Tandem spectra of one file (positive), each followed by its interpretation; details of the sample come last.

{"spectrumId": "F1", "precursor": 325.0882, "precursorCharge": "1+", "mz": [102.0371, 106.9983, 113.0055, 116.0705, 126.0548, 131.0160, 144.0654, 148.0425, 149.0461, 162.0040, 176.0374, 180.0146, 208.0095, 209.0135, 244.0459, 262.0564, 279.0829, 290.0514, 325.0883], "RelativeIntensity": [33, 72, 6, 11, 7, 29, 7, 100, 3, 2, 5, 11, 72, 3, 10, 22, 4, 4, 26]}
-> Ion C11H21N2O5S2+, likely [M+H]+ of C11H20N2O5S2; structure open. Class: Carboxylic acids and derivatives. Confidence 0.98. Retention time: 0.6 min.
Fragment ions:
- 325.0883 precursor
- 262.0564 C10H16NO3S2+ (CH5NO2 lost)
- 244.0459 C10H14NO2S2+ (CH7NO3 lost)
- 208.0095 C6H10NO3S2+
- 180.0146 C5H10NO2S2+
- 176.0374 C6H10NO3S+
- 148.0425 C5H10NO2S+
- 144.0654 C6H10NO3+
- 131.0160 C5H7O2S+
- 126.0548 C6H8NO2+
- 116.0705 C5H10NO2+
- 113.0055 C5H5OS+
- 102.0371 C4H8NS+
Possible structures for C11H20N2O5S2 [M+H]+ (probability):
- CC(C)(SSC(C)(C)C(NC=O)C(=O)O)C(N)C(=O)O (in silico) (0.20)
- something else (0.80)

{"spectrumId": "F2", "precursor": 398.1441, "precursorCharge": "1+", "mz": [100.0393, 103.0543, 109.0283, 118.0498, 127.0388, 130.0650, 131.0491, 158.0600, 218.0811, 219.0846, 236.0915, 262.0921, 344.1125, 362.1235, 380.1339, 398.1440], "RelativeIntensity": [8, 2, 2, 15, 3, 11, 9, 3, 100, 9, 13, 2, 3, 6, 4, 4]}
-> Composition C18H24NO9+; not identified further. Confidence 1.00. Retention time: 1.9 min.
Fragment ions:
- 398.1440 precursor
- 362.1235 C18H20NO7+ (2 H2O lost)
- 236.0915 C12H14NO4+
- 218.0811 C12H12NO3+
- 131.0491 C9H7O+
- 130.0650 C9H8N+
- 118.0498 C4H8NO3+
- 100.0393 C4H6NO2+

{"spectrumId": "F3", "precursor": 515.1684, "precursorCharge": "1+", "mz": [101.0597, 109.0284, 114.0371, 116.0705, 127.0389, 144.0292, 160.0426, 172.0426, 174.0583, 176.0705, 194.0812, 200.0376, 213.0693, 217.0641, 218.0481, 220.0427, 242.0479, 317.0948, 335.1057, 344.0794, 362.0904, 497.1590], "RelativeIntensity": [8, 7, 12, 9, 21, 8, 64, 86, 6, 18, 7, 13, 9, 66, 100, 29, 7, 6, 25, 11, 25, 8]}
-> Ion C22H31N2O10S+, likely [M+H]+ of C22H30N2O10S; structure open. Confidence 0.96. Retention time: 2.0 min.
Fragment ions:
- 497.1590 C22H29N2O9S+ (H2O lost)
- 362.0904 C14H20NO8S+
- 344.0794 C14H18NO7S+
- 335.1057 C16H19N2O4S+
- 317.0948 C16H17N2O3S+
- 242.0479 C10H12NO4S+
- 218.0481 C8H12NO4S+
- 200.0376 C8H10NO3S+
- 194.0812 C10H12NO3+
- 174.0583 C7H12NO2S+
- 172.0426 C7H10NO2S+
- 144.0292 C5H6NO4+
- 127.0389 C6H7O3+
- 116.0705 C5H10NO2+
- 114.0371 C5H8NS+
- 109.0284 C6H5O2+
- 101.0597 C5H9O2+

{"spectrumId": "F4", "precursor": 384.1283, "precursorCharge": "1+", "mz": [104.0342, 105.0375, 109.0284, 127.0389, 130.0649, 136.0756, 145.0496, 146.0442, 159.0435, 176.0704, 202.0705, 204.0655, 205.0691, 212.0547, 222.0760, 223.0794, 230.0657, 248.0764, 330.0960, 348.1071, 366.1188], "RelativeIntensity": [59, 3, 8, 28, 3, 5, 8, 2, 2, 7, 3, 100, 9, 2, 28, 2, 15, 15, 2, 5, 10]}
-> Ion formula probably C17H22NO9+. Confidence 0.87. Retention time: 1.8 min.
Fragment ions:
- 366.1188 C17H20NO8+ (H2O lost)
- 348.1071 C17H18NO7+ (2 H2O lost)
- 248.0764 C9H14NO7+
- 230.0657 C9H12NO6+
- 222.0760 C11H12NO4+
- 204.0655 C11H10NO3+
- 145.0496 C6H9O4+
- 136.0756 C8H10NO+
- 127.0389 C6H7O3+
- 109.0284 C6H5O2+
- 104.0342 C3H6NO3+

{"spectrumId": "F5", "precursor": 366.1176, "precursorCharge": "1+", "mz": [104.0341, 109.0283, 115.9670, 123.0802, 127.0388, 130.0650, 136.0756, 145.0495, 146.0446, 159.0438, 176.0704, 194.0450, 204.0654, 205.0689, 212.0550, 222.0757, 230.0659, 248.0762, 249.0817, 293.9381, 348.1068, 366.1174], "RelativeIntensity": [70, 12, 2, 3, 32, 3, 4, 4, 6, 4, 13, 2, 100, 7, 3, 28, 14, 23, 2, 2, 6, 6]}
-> Ion formula probably C17H20NO8+. Confidence 0.83. Retention time: 1.8 min.
Fragment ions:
- 366.1174 precursor
- 348.1068 C17H18NO7+ (H2O lost)
- 248.0762 C9H14NO7+
- 230.0659 C9H12NO6+
- 222.0757 C11H12NO4+
- 204.0654 C11H10NO3+
- 146.0446 C5H8NO4+
- 127.0388 C6H7O3+
- 109.0283 C6H5O2+
- 104.0341 C3H6NO3+

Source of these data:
Organism: Mus musculus
Acquired on: Q Exactive
Study design: Primary mouse neuronal cultures were fractionated by C18 reversed-phase chromatography and the collected fractions analysed by untargeted LC-MS/MS.
Extract: methanol-water (1:1), C18 fractions
Method: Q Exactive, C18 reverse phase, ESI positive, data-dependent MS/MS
Material: primary neuronal culture
Study: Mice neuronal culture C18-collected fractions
